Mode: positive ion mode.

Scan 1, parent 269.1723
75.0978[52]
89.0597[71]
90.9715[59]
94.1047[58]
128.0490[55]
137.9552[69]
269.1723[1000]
No annotation. Observed at 2.0 min.

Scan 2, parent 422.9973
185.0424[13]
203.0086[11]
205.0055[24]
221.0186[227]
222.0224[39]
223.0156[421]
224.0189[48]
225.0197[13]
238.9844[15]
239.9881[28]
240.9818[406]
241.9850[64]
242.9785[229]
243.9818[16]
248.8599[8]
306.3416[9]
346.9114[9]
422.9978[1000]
Not annotated. Observed at 2.4 min.

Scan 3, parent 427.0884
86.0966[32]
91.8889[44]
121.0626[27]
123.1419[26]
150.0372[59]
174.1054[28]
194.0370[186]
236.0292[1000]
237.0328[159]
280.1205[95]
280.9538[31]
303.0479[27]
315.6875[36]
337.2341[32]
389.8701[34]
Not annotated. Observed at 2.5 min.

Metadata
Organism or sample type: Homo sapiens
Instrument: Q Exactive
Method: positive mode, Q Exactive
Material: stool
Clinical group: schizophrenia
Study: Schizophrenia and aging study
Keywords: Metabolomics, Stool, LC/MS
Repository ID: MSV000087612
